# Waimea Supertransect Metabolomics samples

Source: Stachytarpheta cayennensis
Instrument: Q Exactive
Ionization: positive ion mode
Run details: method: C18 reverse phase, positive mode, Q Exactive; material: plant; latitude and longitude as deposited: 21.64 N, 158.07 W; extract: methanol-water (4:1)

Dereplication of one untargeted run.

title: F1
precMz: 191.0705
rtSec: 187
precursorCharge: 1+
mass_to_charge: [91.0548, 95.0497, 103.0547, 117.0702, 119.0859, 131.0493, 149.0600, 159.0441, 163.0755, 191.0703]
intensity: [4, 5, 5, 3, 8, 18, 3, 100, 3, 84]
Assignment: The ion is C11H11O3+. Estimated probability 1.00.
Peak assignments: 95.0497: C6H7O+ (C5H4O2 lost) | 103.0547: C8H7+ (C3H4O3 lost) | 119.0859: C9H11+ (C2O3 lost) | 131.0493: C9H7O+ (C2H4O2 lost) | 159.0441: C10H7O2+ (CH4O lost) | 191.0703: C11H11O3+ (precursor)

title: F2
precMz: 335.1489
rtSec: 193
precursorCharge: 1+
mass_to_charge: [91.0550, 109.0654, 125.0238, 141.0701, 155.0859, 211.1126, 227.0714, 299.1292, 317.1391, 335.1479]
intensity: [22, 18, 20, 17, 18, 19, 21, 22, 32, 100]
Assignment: The ion is C18H23O6+. Estimated probability 0.98.
Peak assignments: 91.0550: C7H7+ | 109.0654: C7H9O+ | 125.0238: C6H5O3+ | 141.0701: C11H9+ | 155.0859: C12H11+ | 211.1126: C15H15O+ | 299.1292: C18H19O4+ (2 H2O lost) | 317.1391: C18H21O5+ (H2O lost) | 335.1479: C18H23O6+ (precursor)
Possible structures for C18H22O6 [M+H]+ (probability): C=C(C)C1CC=C2C(=O)OC(CC3CC(=O)C(CC(=O)C1)O3)C2O, p=0.06 | C=C(C)C#CC12OC1C1OC13CC(OC(C)=O)C(C)(C)OC3C2O, p=0.06 | other, p=0.88

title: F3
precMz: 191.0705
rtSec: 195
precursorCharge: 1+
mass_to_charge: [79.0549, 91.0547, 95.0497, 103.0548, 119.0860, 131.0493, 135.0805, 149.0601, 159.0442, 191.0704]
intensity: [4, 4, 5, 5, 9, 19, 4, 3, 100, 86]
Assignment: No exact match. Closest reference: Sinapyl alcohol, COc1cc(C=CCO)cc(OC)c1O ([M+H-H2O]+ 193.0859), shifted by -2.0157 (-H2). (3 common, 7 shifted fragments) That gives C11H11O3+. The scaffold is a hypothesis.
Peak assignments: 79.0549: C6H7+ | 91.0547: C7H7+ | 95.0497: C6H7O+ (C5H4O2 lost) | 103.0548: C8H7+ (C3H4O3 lost) | 119.0860: C9H11+ (C2O3 lost) | 131.0493: C9H7O+ (C2H4O2 lost) | 135.0805: C9H11O+ (C2O2 lost) | 149.0601: C9H9O2+ (C2H2O lost) | 159.0442: C10H7O2+ (CH4O lost) | 191.0704: C11H11O3+ (precursor)

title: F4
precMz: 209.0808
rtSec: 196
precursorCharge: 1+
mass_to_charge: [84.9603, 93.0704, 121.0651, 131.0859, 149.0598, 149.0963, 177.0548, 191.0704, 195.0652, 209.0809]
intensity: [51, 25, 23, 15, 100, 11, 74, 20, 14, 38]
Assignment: The ion is C11H13O4+. Estimated probability 1.00.
Peak assignments: 93.0704: C7H9+ | 121.0651: C8H9O+ (C3H4O3 lost) | 131.0859: C10H11+ (CH2O4 lost) | 149.0598: C9H9O2+ (C2H4O2 lost) | 177.0548: C10H9O3+ (CH4O lost) | 191.0704: C11H11O3+ (H2O lost) | 195.0652: C10H11O4+ (CH2 lost) | 209.0809: C11H13O4+ (precursor)

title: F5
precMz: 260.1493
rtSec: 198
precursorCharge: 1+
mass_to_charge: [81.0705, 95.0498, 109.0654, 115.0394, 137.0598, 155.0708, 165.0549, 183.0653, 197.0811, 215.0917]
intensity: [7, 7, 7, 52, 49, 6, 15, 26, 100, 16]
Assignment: C12H22NO5+; most likely C12H18O5 as [M+NH4]+. No structure assigned. Estimated probability 0.96.
Peak assignments: 81.0705: C6H9+ | 95.0498: C6H7O+ | 109.0654: C7H9O+ | 115.0394: C5H7O3+ | 137.0598: C8H9O2+ | 155.0708: C8H11O3+ | 165.0549: C9H9O3+ (C3H13NO2 lost) | 183.0653: C9H11O4+ (C3H11NO lost) | 197.0811: C10H13O4+ (C2H9NO lost) | 215.0917: C10H15O5+ (C2H7N lost)

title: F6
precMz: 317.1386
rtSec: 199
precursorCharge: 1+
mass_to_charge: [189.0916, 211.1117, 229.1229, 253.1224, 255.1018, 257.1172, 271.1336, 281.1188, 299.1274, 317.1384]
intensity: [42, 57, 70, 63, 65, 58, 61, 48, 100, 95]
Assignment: The ion is C18H21O5+. Estimated probability 0.99.
Peak assignments: 189.0916: C12H13O2+ | 211.1117: C15H15O+ | 229.1229: C15H17O2+ (C3H4O3 lost) | 253.1224: C17H17O2+ (CH2O2 + H2O lost) | 255.1018: C16H15O3+ (C2H6O2 lost) | 257.1172: C16H17O3+ (C2H4O2 lost) | 271.1336: C17H19O3+ (CH2O2 lost) | 281.1188: C18H17O3+ (2 H2O lost) | 299.1274: C18H19O4+ (H2O lost) | 317.1384: C18H21O5+ (precursor)

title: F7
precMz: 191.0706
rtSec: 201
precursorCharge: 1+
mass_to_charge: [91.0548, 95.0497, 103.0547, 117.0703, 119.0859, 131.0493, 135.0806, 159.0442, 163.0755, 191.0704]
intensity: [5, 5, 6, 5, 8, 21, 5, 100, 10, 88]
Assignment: The ion is C11H11O3+. Estimated probability 1.00.
Peak assignments: 91.0548: C7H7+ | 95.0497: C6H7O+ (C5H4O2 lost) | 103.0547: C8H7+ (C3H4O3 lost) | 117.0703: C9H9+ (C2H2O3 lost) | 119.0859: C9H11+ (C2O3 lost) | 131.0493: C9H7O+ (C2H4O2 lost) | 135.0806: C9H11O+ (C2O2 lost) | 159.0442: C10H7O2+ (CH4O lost) | 163.0755: C10H11O2+ (CO lost) | 191.0704: C11H11O3+ (precursor)

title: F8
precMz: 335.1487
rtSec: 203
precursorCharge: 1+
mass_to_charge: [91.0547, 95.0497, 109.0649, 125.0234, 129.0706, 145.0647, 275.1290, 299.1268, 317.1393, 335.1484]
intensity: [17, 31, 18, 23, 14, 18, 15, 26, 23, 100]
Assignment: The ion is C18H23O6+. Estimated probability 0.95.
Peak assignments: 91.0547: C7H7+ | 95.0497: C6H7O+ | 109.0649: C7H9O+ | 125.0234: C6H5O3+ | 129.0706: C10H9+ | 145.0647: C10H9O+ | 275.1290: C16H19O4+ (C2H4O2 lost) | 317.1393: C18H21O5+ (H2O lost) | 335.1484: C18H23O6+ (precursor)

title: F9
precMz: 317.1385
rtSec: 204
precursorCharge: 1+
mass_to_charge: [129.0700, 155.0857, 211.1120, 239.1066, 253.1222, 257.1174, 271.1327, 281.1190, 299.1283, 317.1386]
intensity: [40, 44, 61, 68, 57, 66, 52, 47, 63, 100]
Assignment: The ion is C18H21O5+. Estimated probability 1.00.
Peak assignments: 129.0700: C10H9+ | 155.0857: C12H11+ | 211.1120: C15H15O+ | 239.1066: C16H15O2+ (C2H6O3 lost) | 253.1222: C17H17O2+ (CH2O2 + H2O lost) | 257.1174: C16H17O3+ (C2H4O2 lost) | 271.1327: C17H19O3+ (CH2O2 lost) | 281.1190: C18H17O3+ (2 H2O lost) | 299.1283: C18H19O4+ (H2O lost) | 317.1386: C18H21O5+ (precursor)

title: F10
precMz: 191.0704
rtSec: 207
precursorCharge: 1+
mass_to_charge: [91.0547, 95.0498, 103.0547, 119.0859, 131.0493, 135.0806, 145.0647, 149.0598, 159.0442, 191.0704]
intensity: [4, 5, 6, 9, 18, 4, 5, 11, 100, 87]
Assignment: The ion is C11H11O3+. Estimated probability 1.00.
Peak assignments: 91.0547: C7H7+ | 95.0498: C6H7O+ (C5H4O2 lost) | 103.0547: C8H7+ (C3H4O3 lost) | 119.0859: C9H11+ (C2O3 lost) | 131.0493: C9H7O+ (C2H4O2 lost) | 135.0806: C9H11O+ (C2O2 lost) | 145.0647: C10H9O+ (CH2O2 lost) | 149.0598: C9H9O2+ (C2H2O lost) | 159.0442: C10H7O2+ (CH4O lost) | 191.0704: C11H11O3+ (precursor)

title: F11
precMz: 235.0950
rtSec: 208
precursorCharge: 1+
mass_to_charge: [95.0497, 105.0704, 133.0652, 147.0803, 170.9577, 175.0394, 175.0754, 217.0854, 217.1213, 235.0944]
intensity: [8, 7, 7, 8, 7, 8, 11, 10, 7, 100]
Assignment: The ion is C11H16NaO4+. This ion alone may not settle the call. Estimated probability 0.91.
Peak assignments: 95.0497: C6H7O+ | 105.0704: C8H9+ | 133.0652: C9H9O+ | 147.0803: C10H11O+ (CH5NaO3 lost) | 175.0754: C11H11O2+ (H5NaO2 lost) | 235.0944: C11H16NaO4+ (precursor)

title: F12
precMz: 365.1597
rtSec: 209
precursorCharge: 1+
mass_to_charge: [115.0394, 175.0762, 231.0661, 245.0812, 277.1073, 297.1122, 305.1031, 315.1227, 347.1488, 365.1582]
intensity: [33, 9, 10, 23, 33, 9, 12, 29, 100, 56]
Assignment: C19H25O7+; most likely C19H24O7 as [M+H]+. No structure assigned. Estimated probability 0.93.
Peak assignments: 115.0394: C5H7O3+ | 175.0762: C11H11O2+ | 231.0661: C13H11O4+ | 245.0812: C14H13O4+ | 277.1073: C15H17O5+ (C4H8O2 lost) | 297.1122: C18H17O4+ (CH8O3 lost) | 305.1031: C16H17O6+ (C3H8O lost) | 315.1227: C18H19O5+ (CH6O2 lost) | 347.1488: C19H23O6+ (H2O lost) | 365.1582: C19H25O7+ (precursor)

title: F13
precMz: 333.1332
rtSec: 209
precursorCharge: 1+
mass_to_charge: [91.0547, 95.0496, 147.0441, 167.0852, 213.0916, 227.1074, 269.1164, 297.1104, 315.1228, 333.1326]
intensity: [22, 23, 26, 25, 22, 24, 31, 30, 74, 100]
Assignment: The ion is C18H21O6+. Estimated probability 0.99.
Peak assignments: 91.0547: C7H7+ | 95.0496: C6H7O+ | 147.0441: C9H7O2+ | 167.0852: C13H11+ | 213.0916: C14H13O2+ | 227.1074: C15H15O2+ | 315.1228: C18H19O5+ (H2O lost) | 333.1326: C18H21O6+ (precursor)
Possible structures for C18H20O6 [M+H]+ (probability): Oxirapentyn, C=C(C)C#CC12OC1C1OC(C)(C)C(OC(C)=O)CC13OC3C2=O, p=0.16 | Podolactone E, C=CC1OC(=O)CC2C1=CC1OC(=O)C3(C)C(O)C4OC4C2(C)C13, p=0.04 | O=C1CC2C(CC(O)C2C=CC(O)C2OCc3ccccc3O2)O1, p=0.04 | other, p=0.76

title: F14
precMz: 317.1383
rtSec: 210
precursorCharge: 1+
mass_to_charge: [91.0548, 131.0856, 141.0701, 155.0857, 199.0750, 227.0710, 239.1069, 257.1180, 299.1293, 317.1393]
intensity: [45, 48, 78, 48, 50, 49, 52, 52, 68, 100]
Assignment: The ion is C18H21O5+. Estimated probability 0.99.
Peak assignments: 91.0548: C7H7+ | 131.0856: C10H11+ | 141.0701: C11H9+ | 155.0857: C12H11+ | 199.0750: C13H11O2+ | 227.0710: C14H11O3+ (C4H10O2 lost) | 239.1069: C16H15O2+ (C2H6O3 lost) | 257.1180: C16H17O3+ (C2H4O2 lost) | 299.1293: C18H19O4+ (H2O lost) | 317.1393: C18H21O5+ (precursor)

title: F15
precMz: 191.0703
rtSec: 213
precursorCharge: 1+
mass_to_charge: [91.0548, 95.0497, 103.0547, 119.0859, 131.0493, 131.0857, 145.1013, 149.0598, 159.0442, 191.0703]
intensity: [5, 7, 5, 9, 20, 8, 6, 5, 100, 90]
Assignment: The ion is C11H11O3+. Estimated probability 1.00.
Peak assignments: 91.0548: C7H7+ | 95.0497: C6H7O+ (C5H4O2 lost) | 103.0547: C8H7+ (C3H4O3 lost) | 119.0859: C9H11+ (C2O3 lost) | 131.0493: C9H7O+ (C2H4O2 lost) | 149.0598: C9H9O2+ (C2H2O lost) | 159.0442: C10H7O2+ (CH4O lost) | 191.0703: C11H11O3+ (precursor)

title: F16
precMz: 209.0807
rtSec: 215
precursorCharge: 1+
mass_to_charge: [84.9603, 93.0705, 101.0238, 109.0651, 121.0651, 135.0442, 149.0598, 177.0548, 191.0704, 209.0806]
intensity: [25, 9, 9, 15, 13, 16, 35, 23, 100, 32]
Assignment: The ion is C11H13O4+. Estimated probability 1.00.
Peak assignments: 93.0705: C7H9+ | 101.0238: C4H5O3+ | 109.0651: C7H9O+ | 121.0651: C8H9O+ (C3H4O3 lost) | 135.0442: C8H7O2+ (C3H6O2 lost) | 149.0598: C9H9O2+ (C2H4O2 lost) | 177.0548: C10H9O3+ (CH4O lost) | 191.0704: C11H11O3+ (H2O lost) | 209.0806: C11H13O4+ (precursor)

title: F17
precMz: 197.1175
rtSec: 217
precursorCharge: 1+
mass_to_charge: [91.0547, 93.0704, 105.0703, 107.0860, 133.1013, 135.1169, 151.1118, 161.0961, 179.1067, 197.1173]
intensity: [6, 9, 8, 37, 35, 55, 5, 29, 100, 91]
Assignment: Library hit: Loliolide; C11H16O3; [M+H]+; OC1CC(C)(C)C2=CC(=O)OC2(C)C1. (Organoheterocyclic compounds > Benzofurans).
Peak assignments: 91.0547: C7H7+ | 93.0704: C7H9+ | 105.0703: C8H9+ (C3H8O3 lost) | 107.0860: C8H11+ (C3H6O3 lost) | 133.1013: C10H13+ (CH2O2 + H2O lost) | 135.1169: C10H15+ (CH2O3 lost) | 151.1118: C10H15O+ (CH2O2 lost) | 161.0961: C11H13O+ (2 H2O lost) | 179.1067: C11H15O2+ (H2O lost) | 197.1173: C11H17O3+ (precursor)

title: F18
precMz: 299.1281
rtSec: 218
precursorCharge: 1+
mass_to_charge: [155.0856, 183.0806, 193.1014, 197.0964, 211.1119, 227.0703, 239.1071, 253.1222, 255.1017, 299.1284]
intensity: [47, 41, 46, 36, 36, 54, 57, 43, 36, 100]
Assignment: The ion is C18H19O4+. Estimated probability 1.00.
Peak assignments: 155.0856: C12H11+ | 183.0806: C13H11O+ | 193.1014: C15H13+ | 197.0964: C14H13O+ | 211.1119: C15H15O+ (C3H4O3 lost) | 227.0703: C14H11O3+ (C4H8O lost) | 239.1071: C16H15O2+ (C2H4O2 lost) | 253.1222: C17H17O2+ (CH2O2 lost) | 255.1017: C16H15O3+ (C2H4O lost) | 299.1284: C18H19O4+ (precursor)

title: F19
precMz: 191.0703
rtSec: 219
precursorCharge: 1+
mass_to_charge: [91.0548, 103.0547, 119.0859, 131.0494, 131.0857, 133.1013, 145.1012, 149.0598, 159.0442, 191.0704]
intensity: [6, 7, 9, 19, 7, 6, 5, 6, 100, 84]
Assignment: The ion is C11H11O3+. Estimated probability 1.00.
Peak assignments: 91.0548: C7H7+ | 103.0547: C8H7+ (C3H4O3 lost) | 119.0859: C9H11+ (C2O3 lost) | 131.0494: C9H7O+ (C2H4O2 lost) | 149.0598: C9H9O2+ (C2H2O lost) | 159.0442: C10H7O2+ (CH4O lost) | 191.0704: C11H11O3+ (precursor)

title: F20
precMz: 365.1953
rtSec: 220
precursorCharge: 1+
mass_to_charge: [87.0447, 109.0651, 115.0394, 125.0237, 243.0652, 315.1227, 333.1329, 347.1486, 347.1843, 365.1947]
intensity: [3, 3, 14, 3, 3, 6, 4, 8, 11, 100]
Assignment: C18H30NaO6+; most likely C18H30O6 as [M+Na]+. No structure assigned. Estimated probability 0.98.
Peak assignments: 87.0447: C4H7O2+ | 109.0651: C7H9O+ | 115.0394: C5H7O3+ | 125.0237: C6H5O3+ | 347.1843: C18H28NaO5+ (H2O lost) | 365.1947: C18H30NaO6+ (precursor)

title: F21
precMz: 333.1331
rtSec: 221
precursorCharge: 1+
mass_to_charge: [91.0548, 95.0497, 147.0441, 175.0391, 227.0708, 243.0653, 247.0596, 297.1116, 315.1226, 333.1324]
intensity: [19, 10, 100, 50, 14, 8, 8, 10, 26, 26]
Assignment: The ion is C18H21O6+. Estimated probability 1.00.
Peak assignments: 91.0548: C7H7+ | 95.0497: C6H7O+ | 147.0441: C9H7O2+ | 175.0391: C10H7O3+ | 227.0708: C14H11O3+ | 243.0653: C14H11O4+ (C4H10O2 lost) | 247.0596: C13H11O5+ (C5H10O lost) | 297.1116: C18H17O4+ (2 H2O lost) | 315.1226: C18H19O5+ (H2O lost) | 333.1324: C18H21O6+ (precursor)

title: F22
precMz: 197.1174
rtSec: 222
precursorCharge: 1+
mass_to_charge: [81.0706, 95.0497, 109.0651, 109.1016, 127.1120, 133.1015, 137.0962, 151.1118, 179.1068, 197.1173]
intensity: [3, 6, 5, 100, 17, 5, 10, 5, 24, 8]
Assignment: The ion is C11H17O3+. Estimated probability 0.99.
Peak assignments: 95.0497: C6H7O+ | 109.0651: C7H9O+ (C4H8O2 lost) | 109.1016: C8H13+ (C3H4O3 lost) | 127.1120: C8H15O+ (C3H2O2 lost) | 133.1015: C10H13+ (CH2O2 + H2O lost) | 137.0962: C9H13O+ (C2H4O2 lost) | 151.1118: C10H15O+ (CH2O2 lost) | 179.1068: C11H15O2+ (H2O lost) | 197.1173: C11H17O3+ (precursor)

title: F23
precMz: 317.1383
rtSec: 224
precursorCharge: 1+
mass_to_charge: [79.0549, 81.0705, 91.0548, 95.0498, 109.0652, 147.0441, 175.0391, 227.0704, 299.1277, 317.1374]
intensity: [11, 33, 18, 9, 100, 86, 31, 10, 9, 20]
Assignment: The ion is C18H21O5+. Estimated probability 1.00.
Peak assignments: 79.0549: C6H7+ | 81.0705: C6H9+ | 91.0548: C7H7+ | 95.0498: C6H7O+ | 109.0652: C7H9O+ | 147.0441: C9H7O2+ | 175.0391: C10H7O3+ | 227.0704: C14H11O3+ (C4H10O2 lost) | 299.1277: C18H19O4+ (H2O lost) | 317.1374: C18H21O5+ (precursor)

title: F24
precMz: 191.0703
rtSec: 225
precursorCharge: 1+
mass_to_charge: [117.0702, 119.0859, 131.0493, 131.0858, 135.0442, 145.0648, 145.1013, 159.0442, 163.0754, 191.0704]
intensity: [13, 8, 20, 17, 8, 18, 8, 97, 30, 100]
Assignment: The ion is C11H11O3+. Estimated probability 1.00.
Peak assignments: 117.0702: C9H9+ (C2H2O3 lost) | 119.0859: C9H11+ (C2O3 lost) | 131.0493: C9H7O+ (C2H4O2 lost) | 135.0442: C8H7O2+ (C3H4O lost) | 145.0648: C10H9O+ (CH2O2 lost) | 159.0442: C10H7O2+ (CH4O lost) | 163.0754: C10H11O2+ (CO lost) | 191.0704: C11H11O3+ (precursor)

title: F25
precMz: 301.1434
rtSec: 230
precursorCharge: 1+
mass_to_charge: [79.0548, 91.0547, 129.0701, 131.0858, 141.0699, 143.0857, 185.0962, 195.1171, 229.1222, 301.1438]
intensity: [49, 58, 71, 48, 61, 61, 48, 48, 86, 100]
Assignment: The ion is C18H21O4+. Estimated probability 1.00.
Peak assignments: 79.0548: C6H7+ | 91.0547: C7H7+ | 129.0701: C10H9+ | 131.0858: C10H11+ | 141.0699: C11H9+ | 143.0857: C11H11+ | 185.0962: C13H13O+ | 195.1171: C15H15+ | 229.1222: C15H17O2+ (C3H4O2 lost) | 301.1438: C18H21O4+ (precursor)

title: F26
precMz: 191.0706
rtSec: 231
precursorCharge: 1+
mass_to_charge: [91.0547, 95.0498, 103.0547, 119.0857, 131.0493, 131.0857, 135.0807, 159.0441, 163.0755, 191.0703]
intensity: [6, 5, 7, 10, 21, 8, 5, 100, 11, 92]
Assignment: The ion is C11H11O3+. Estimated probability 1.00.
Peak assignments: 91.0547: C7H7+ | 95.0498: C6H7O+ (C5H4O2 lost) | 103.0547: C8H7+ (C3H4O3 lost) | 119.0857: C9H11+ (C2O3 lost) | 131.0493: C9H7O+ (C2H4O2 lost) | 135.0807: C9H11O+ (C2O2 lost) | 159.0441: C10H7O2+ (CH4O lost) | 163.0755: C10H11O2+ (CO lost) | 191.0703: C11H11O3+ (precursor)

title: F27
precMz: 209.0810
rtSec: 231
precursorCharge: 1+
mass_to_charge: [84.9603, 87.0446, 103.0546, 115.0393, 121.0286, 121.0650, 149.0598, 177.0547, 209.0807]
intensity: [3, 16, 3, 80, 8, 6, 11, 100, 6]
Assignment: The ion is C11H13O4+. Estimated probability 1.00.
Peak assignments: 87.0446: C4H7O2+ | 115.0393: C5H7O3+ (C6H6O lost) | 121.0286: C7H5O2+ (C4H8O2 lost) | 121.0650: C8H9O+ (C3H4O3 lost) | 149.0598: C9H9O2+ (C2H4O2 lost) | 177.0547: C10H9O3+ (CH4O lost) | 209.0807: C11H13O4+ (precursor)

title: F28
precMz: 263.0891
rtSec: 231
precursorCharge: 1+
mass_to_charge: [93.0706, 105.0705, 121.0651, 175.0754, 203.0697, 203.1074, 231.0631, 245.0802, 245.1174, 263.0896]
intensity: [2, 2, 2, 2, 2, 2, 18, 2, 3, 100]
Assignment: C12H16NaO5+; most likely C12H16O5 as [M+Na]+. No structure assigned. Estimated probability 0.97.
Peak assignments: 93.0706: C7H9+ | 105.0705: C8H9+ | 121.0651: C8H9O+ | 175.0754: C11H11O2+ (CH5NaO3 lost) | 203.0697: C12H11O3+ (H5NaO2 lost) | 231.0631: C11H12NaO4+ (CH4O lost) | 263.0896: C12H16NaO5+ (precursor)

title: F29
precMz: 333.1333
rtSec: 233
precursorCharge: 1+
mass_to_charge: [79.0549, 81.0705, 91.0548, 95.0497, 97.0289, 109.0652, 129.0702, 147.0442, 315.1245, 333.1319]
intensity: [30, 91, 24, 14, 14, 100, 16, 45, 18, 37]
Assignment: The ion is C18H21O6+. Estimated probability 1.00.
Peak assignments: 79.0549: C6H7+ | 81.0705: C6H9+ | 91.0548: C7H7+ | 95.0497: C6H7O+ | 97.0289: C5H5O2+ | 109.0652: C7H9O+ | 129.0702: C10H9+ | 147.0442: C9H7O2+ | 315.1245: C18H19O5+ (H2O lost) | 333.1319: C18H21O6+ (precursor)

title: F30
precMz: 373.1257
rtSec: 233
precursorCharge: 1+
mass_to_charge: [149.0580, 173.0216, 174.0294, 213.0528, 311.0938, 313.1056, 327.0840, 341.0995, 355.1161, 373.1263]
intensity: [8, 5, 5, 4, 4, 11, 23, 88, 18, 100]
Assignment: C18H22NaO7+; most likely C18H22O7 as [M+Na]+. No structure assigned. Estimated probability 0.94.
Peak assignments: 149.0580: C7H10NaO2+ | 173.0216: C8H6NaO3+ | 213.0528: C11H10NaO3+ | 313.1056: C16H18NaO5+ (C2H4O2 lost) | 327.0840: C16H16NaO6+ (C2H6O lost) | 341.0995: C17H18NaO6+ (CH4O lost) | 355.1161: C18H20NaO6+ (H2O lost) | 373.1263: C18H22NaO7+ (precursor)

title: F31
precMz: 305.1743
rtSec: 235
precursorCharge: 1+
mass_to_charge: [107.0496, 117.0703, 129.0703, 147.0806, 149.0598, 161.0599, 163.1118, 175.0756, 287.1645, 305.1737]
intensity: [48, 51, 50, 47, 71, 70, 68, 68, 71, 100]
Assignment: The ion is C18H25O4+. Estimated probability 1.00.
Peak assignments: 107.0496: C7H7O+ | 117.0703: C9H9+ | 129.0703: C10H9+ | 147.0806: C10H11O+ | 149.0598: C9H9O2+ | 161.0599: C10H9O2+ | 163.1118: C11H15O+ | 175.0756: C11H11O2+ | 287.1645: C18H23O3+ (H2O lost) | 305.1737: C18H25O4+ (precursor)

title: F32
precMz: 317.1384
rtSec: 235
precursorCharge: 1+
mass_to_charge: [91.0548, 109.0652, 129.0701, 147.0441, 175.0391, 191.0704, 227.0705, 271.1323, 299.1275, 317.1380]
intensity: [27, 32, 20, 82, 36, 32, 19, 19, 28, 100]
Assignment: The ion is C18H21O5+. Estimated probability 0.99.
Peak assignments: 91.0548: C7H7+ | 109.0652: C7H9O+ | 129.0701: C10H9+ | 147.0441: C9H7O2+ | 175.0391: C10H7O3+ | 191.0704: C11H11O3+ | 227.0705: C14H11O3+ (C4H10O2 lost) | 271.1323: C17H19O3+ (CH2O2 lost) | 299.1275: C18H19O4+ (H2O lost) | 317.1380: C18H21O5+ (precursor)

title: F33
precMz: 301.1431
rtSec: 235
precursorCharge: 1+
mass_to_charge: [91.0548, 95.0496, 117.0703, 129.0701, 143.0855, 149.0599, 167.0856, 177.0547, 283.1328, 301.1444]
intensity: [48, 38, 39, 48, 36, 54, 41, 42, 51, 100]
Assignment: The ion is C18H21O4+. Estimated probability 1.00.
Peak assignments: 91.0548: C7H7+ | 95.0496: C6H7O+ | 117.0703: C9H9+ | 129.0701: C10H9+ | 143.0855: C11H11+ | 149.0599: C9H9O2+ | 167.0856: C13H11+ | 177.0547: C10H9O3+ | 283.1328: C18H19O3+ (H2O lost) | 301.1444: C18H21O4+ (precursor)

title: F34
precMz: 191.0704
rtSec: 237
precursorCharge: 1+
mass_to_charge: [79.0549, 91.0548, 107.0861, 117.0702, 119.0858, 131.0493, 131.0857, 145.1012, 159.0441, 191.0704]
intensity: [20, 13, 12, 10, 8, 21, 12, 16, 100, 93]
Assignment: The ion is C11H11O3+. Estimated probability 0.99.
Peak assignments: 79.0549: C6H7+ | 91.0548: C7H7+ | 107.0861: C8H11+ (C3O3 lost) | 117.0702: C9H9+ (C2H2O3 lost) | 119.0858: C9H11+ (C2O3 lost) | 131.0493: C9H7O+ (C2H4O2 lost) | 159.0441: C10H7O2+ (CH4O lost) | 191.0704: C11H11O3+ (precursor)

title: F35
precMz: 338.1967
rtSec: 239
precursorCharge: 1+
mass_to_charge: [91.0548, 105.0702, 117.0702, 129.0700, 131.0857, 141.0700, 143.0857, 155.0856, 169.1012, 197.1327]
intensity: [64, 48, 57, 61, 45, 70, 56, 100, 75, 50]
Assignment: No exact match. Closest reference: Inulicin, C=C1C(=O)OC2CC(C)=C(C(C)CCCOC(C)=O)C(O)C12 ([M+NH4]+ 326.1962), shifted by +12.0000 (+C). (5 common, 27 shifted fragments) That gives C18H24O5 ([M+NH4]+). Treat the relationship as a lead only.
Peak assignments: 91.0548: C7H7+ | 105.0702: C8H9+ | 117.0702: C9H9+ | 129.0700: C10H9+ | 131.0857: C10H11+ | 141.0700: C11H9+ | 143.0857: C11H11+ | 155.0856: C12H11+ | 169.1012: C13H13+ | 197.1327: C15H17+

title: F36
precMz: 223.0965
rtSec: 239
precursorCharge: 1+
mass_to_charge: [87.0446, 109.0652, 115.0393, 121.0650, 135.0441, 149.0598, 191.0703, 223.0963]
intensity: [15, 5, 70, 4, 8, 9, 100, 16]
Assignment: The ion is C12H15O4+. Estimated probability 1.00.
Peak assignments: 87.0446: C4H7O2+ | 109.0652: C7H9O+ | 115.0393: C5H7O3+ | 135.0441: C8H7O2+ (C4H8O2 lost) | 149.0598: C9H9O2+ (C3H6O2 lost) | 191.0703: C11H11O3+ (CH4O lost) | 223.0963: C12H15O4+ (precursor)

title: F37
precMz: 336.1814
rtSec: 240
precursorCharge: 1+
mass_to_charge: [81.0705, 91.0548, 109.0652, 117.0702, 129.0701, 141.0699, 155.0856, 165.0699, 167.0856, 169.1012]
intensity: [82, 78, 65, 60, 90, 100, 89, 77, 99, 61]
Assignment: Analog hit: Perymeniolide | C=C1C(=O)OC2C=C(COC(C)=O)CCC=C(CO)CCC12 | [M+NH4]+ | delta +12.0000 | +C. 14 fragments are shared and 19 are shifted. That gives C18H22O5 ([M+NH4]+). Treat the relationship as a lead only.
Peak assignments: 81.0705: C6H9+ | 91.0548: C7H7+ | 117.0702: C9H9+ | 129.0701: C10H9+ | 141.0699: C11H9+ | 155.0856: C12H11+ | 165.0699: C13H9+ | 167.0856: C13H11+ | 169.1012: C13H13+

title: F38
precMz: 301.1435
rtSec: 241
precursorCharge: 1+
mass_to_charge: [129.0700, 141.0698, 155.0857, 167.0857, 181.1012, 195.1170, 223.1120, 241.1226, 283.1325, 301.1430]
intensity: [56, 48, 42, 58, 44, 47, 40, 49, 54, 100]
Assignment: The ion is C18H21O4+. Estimated probability 1.00.
Peak assignments: 129.0700: C10H9+ | 141.0698: C11H9+ | 155.0857: C12H11+ | 167.0857: C13H11+ | 181.1012: C14H13+ | 195.1170: C15H15+ | 223.1120: C16H15O+ (C2H6O3 lost) | 241.1226: C16H17O2+ (C2H4O2 lost) | 283.1325: C18H19O3+ (H2O lost) | 301.1430: C18H21O4+ (precursor)
